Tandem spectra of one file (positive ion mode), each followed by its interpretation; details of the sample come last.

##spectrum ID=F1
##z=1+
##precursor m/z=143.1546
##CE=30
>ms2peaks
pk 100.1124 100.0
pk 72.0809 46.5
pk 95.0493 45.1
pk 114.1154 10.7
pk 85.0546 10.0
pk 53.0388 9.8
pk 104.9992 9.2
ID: The ion is C8H19N2+. (p = 0.99). tR 487 s.
Peak formulas, by exact mass: m/z 100.1124 C6H14N+ loss of C2H5N; m/z 72.0809 C4H10N+ loss of C4H9N; m/z 53.0388 C4H5+ loss of C4H14N2

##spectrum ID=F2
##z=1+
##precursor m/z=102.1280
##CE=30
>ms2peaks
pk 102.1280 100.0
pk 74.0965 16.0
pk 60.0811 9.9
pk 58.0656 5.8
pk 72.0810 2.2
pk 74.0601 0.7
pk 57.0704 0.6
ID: The ion is C6H16N+. Class: Organonitrogen compounds. (p = 1.00). tR 487 s.
Peak formulas, by exact mass: m/z 102.1280 C6H16N+ (precursor); m/z 74.0965 C4H12N+ loss of C2H4; m/z 72.0810 C4H10N+ loss of C2H6; m/z 60.0811 C3H10N+ loss of C3H6; m/z 58.0656 C3H8N+ loss of C3H8

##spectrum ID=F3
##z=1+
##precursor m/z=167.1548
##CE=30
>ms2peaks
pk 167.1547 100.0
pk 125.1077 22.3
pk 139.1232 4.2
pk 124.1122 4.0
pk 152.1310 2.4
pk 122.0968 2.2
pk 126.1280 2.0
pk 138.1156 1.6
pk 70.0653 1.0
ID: The ion is C10H19N2+. (p = 1.00). tR 488 s.
Peak formulas, by exact mass: m/z 167.1547 C10H19N2+ (precursor); m/z 139.1232 C8H15N2+ loss of C2H4; m/z 126.1280 C8H16N+ loss of C2H3N; m/z 125.1077 C7H13N2+ loss of C3H6; m/z 124.1122 C8H14N+ loss of C2H5N; m/z 122.0968 C8H12N+ loss of C2H7N; m/z 70.0653 C4H8N+ loss of C6H11N

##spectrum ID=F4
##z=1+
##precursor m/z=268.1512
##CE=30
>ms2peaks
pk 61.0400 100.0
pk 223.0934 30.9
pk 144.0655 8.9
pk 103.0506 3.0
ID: Formula C9H21N3O6 ([M+H]+), rings plus double bonds: 1. No structure assigned. tR 488 s.
Peak formulas, by exact mass: m/z 223.0934 C7H15N2O6+ loss of C2H7N; m/z 144.0655 C6H10NO3+

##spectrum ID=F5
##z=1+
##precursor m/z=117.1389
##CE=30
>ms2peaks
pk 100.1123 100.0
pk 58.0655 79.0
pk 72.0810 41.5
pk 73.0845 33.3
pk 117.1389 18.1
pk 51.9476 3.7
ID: C6H17N2+; most likely C6H16N2 as [M+H]+. No structure assigned. Class: Organonitrogen compounds. (p = 0.98). tR 488 s.
Peak formulas, by exact mass: m/z 117.1389 C6H17N2+ (precursor); m/z 100.1123 C6H14N+ loss of NH3; m/z 72.0810 C4H10N+ loss of C2H7N; m/z 58.0655 C3H8N+ loss of C3H9N

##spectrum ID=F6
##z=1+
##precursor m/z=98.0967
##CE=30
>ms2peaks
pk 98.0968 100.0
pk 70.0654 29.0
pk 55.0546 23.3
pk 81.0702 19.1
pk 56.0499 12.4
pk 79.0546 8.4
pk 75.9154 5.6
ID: The ion is C6H12N+. (p = 0.99). tR 488 s.
Peak formulas, by exact mass: m/z 98.0968 C6H12N+ (precursor); m/z 81.0702 C6H9+ loss of NH3; m/z 70.0654 C4H8N+ loss of C2H4; m/z 56.0499 C3H6N+ loss of C3H6; m/z 55.0546 C4H7+ loss of C2H5N

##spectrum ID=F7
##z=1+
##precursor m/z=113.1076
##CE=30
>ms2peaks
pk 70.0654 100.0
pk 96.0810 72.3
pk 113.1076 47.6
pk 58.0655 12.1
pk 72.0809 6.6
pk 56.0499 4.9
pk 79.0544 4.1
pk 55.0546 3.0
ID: The ion is C6H13N2+. (p = 1.00). tR 488 s.
Peak formulas, by exact mass: m/z 113.1076 C6H13N2+ (precursor); m/z 96.0810 C6H10N+ loss of NH3; m/z 72.0809 C4H10N+ loss of C2H3N; m/z 70.0654 C4H8N+ loss of C2H5N; m/z 58.0655 C3H8N+ loss of C3H5N; m/z 56.0499 C3H6N+ loss of C3H7N

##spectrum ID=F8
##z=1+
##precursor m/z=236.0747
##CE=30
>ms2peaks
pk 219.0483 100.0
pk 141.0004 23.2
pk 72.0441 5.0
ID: The ion is C12H14NO2S+. (p = 0.92). tR 489 s.
Peak formulas, by exact mass: m/z 219.0483 C12H11O2S+ loss of NH3; m/z 141.0004 C6H5O2S+ loss of C6H9N; m/z 72.0441 C3H6NO+

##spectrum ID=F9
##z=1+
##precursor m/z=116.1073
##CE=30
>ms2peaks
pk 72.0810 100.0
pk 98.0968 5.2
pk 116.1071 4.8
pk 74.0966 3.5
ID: The ion is C6H14NO+. (p = 1.00). tR 489 s.
Peak formulas, by exact mass: m/z 116.1071 C6H14NO+ (precursor); m/z 98.0968 C6H12N+ loss of H2O; m/z 72.0810 C4H10N+ loss of C2H4O

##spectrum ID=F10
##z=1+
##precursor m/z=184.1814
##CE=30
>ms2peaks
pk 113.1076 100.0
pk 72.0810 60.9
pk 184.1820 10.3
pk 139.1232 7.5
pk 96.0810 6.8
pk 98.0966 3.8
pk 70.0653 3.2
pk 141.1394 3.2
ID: The ion is C10H22N3+. (p = 1.00). tR 490 s.
Peak formulas, by exact mass: m/z 184.1820 C10H22N3+ (precursor); m/z 139.1232 C8H15N2+ loss of C2H7N; m/z 113.1076 C6H13N2+ loss of C4H9N; m/z 96.0810 C6H10N+ loss of C4H12N2; m/z 72.0810 C4H10N+

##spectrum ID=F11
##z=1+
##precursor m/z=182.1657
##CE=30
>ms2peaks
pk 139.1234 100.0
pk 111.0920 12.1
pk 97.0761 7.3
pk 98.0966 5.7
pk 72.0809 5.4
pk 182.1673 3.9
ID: C10H20N3+; most likely C10H19N3 as [M+H]+. No structure assigned. (p = 0.82). tR 490 s.
Peak formulas, by exact mass: m/z 182.1673 C10H20N3+ (precursor); m/z 139.1234 C8H15N2+ loss of C2H5N; m/z 111.0920 C6H11N2+ loss of C4H9N; m/z 98.0966 C6H12N+ loss of C4H8N2; m/z 97.0761 C5H9N2+ loss of C5H11N; m/z 72.0809 C4H10N+

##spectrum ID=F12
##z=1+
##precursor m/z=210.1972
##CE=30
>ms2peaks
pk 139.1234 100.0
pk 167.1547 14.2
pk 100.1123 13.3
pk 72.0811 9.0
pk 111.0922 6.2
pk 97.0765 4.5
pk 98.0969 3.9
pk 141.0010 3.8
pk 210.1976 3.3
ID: The ion is C12H24N3+. (p = 0.98). tR 490 s.
Peak formulas, by exact mass: m/z 210.1976 C12H24N3+ (precursor); m/z 167.1547 C10H19N2+ loss of C2H5N; m/z 139.1234 C8H15N2+ loss of C4H9N; m/z 111.0922 C6H11N2+ loss of C6H13N; m/z 100.1123 C6H14N+; m/z 97.0765 C5H9N2+; m/z 72.0811 C4H10N+

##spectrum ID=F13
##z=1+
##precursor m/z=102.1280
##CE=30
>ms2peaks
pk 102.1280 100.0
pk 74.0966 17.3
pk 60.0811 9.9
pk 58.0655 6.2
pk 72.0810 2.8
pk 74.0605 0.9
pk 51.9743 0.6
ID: The ion is C6H16N+. Class: Organonitrogen compounds. (p = 1.00). tR 491 s.
Peak formulas, by exact mass: m/z 102.1280 C6H16N+ (precursor); m/z 74.0966 C4H12N+ loss of C2H4; m/z 72.0810 C4H10N+ loss of C2H6; m/z 60.0811 C3H10N+ loss of C3H6; m/z 58.0655 C3H8N+ loss of C3H8

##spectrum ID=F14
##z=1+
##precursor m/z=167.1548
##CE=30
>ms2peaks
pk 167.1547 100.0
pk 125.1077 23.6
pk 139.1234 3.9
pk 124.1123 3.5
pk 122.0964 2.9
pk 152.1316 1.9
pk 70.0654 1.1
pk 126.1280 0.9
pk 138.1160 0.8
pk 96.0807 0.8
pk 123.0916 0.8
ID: The ion is C10H19N2+. (p = 1.00). tR 491 s.
Peak formulas, by exact mass: m/z 167.1547 C10H19N2+ (precursor); m/z 139.1234 C8H15N2+ loss of C2H4; m/z 125.1077 C7H13N2+ loss of C3H6; m/z 124.1123 C8H14N+ loss of C2H5N; m/z 122.0964 C8H12N+ loss of C2H7N; m/z 70.0654 C4H8N+ loss of C6H11N

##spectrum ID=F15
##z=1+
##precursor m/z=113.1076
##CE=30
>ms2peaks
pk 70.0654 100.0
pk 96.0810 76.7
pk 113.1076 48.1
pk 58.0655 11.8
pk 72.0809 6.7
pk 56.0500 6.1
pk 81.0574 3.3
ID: The ion is C6H13N2+. (p = 1.00). tR 492 s.
Peak formulas, by exact mass: m/z 113.1076 C6H13N2+ (precursor); m/z 96.0810 C6H10N+ loss of NH3; m/z 72.0809 C4H10N+ loss of C2H3N; m/z 70.0654 C4H8N+ loss of C2H5N; m/z 58.0655 C3H8N+ loss of C3H5N; m/z 56.0500 C3H6N+ loss of C3H7N

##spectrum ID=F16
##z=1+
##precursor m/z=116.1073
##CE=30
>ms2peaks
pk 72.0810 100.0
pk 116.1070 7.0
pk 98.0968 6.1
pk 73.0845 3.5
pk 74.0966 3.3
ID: The ion is C6H14NO+. (p = 1.00). tR 493 s.
Peak formulas, by exact mass: m/z 116.1070 C6H14NO+ (precursor); m/z 98.0968 C6H12N+ loss of H2O; m/z 72.0810 C4H10N+ loss of C2H4O

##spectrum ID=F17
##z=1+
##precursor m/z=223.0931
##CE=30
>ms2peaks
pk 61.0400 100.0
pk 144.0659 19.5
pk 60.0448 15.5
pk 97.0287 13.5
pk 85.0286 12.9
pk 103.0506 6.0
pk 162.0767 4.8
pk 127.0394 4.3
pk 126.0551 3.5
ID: The ion is C7H15N2O6+. Class: Organooxygen compounds. (p = 1.00). tR 493 s.
Peak formulas, by exact mass: m/z 162.0767 C6H12NO4+ loss of CH3NO2; m/z 144.0659 C6H10NO3+ loss of CH5NO3; m/z 127.0394 C6H7O3+ loss of CH8N2O3; m/z 103.0506 C3H7N2O2+; m/z 97.0287 C5H5O2+; m/z 85.0286 C4H5O2+; m/z 60.0448 C2H6NO+

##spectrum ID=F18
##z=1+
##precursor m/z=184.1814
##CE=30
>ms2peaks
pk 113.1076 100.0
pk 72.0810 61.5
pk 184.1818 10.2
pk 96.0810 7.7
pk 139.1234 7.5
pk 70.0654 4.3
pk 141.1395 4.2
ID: The ion is C10H22N3+. (p = 1.00). tR 493 s.
Peak formulas, by exact mass: m/z 184.1818 C10H22N3+ (precursor); m/z 141.1395 C8H17N2+ loss of C2H5N; m/z 139.1234 C8H15N2+ loss of C2H7N; m/z 113.1076 C6H13N2+ loss of C4H9N; m/z 96.0810 C6H10N+ loss of C4H12N2; m/z 72.0810 C4H10N+; m/z 70.0654 C4H8N+

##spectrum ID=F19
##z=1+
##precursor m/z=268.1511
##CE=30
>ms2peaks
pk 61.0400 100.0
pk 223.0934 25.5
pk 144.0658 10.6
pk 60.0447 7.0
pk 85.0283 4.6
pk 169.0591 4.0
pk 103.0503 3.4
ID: Formula C9H21N3O6 ([M+H]+), rings plus double bonds: 1. No structure assigned. tR 494 s.
Peak formulas, by exact mass: m/z 223.0934 C7H15N2O6+ loss of C2H7N; m/z 144.0658 C6H10NO3+; m/z 85.0283 C4H5O2+; m/z 60.0447 C2H6NO+

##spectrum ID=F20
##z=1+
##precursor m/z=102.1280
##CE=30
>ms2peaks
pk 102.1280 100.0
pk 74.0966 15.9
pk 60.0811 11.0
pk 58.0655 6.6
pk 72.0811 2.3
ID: The ion is C6H16N+. Class: Organonitrogen compounds. (p = 1.00). tR 494 s.
Peak formulas, by exact mass: m/z 102.1280 C6H16N+ (precursor); m/z 74.0966 C4H12N+ loss of C2H4; m/z 72.0811 C4H10N+ loss of C2H6; m/z 60.0811 C3H10N+ loss of C3H6; m/z 58.0655 C3H8N+ loss of C3H8

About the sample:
Source: Homo sapiens
Acquired on: Thermo Q Exactive Plus Orbitrap
Material: jejunum lumen supernatant
Method: HILIC, positive mode
Time: time point 2
Sample: factor: Time point 2
Title: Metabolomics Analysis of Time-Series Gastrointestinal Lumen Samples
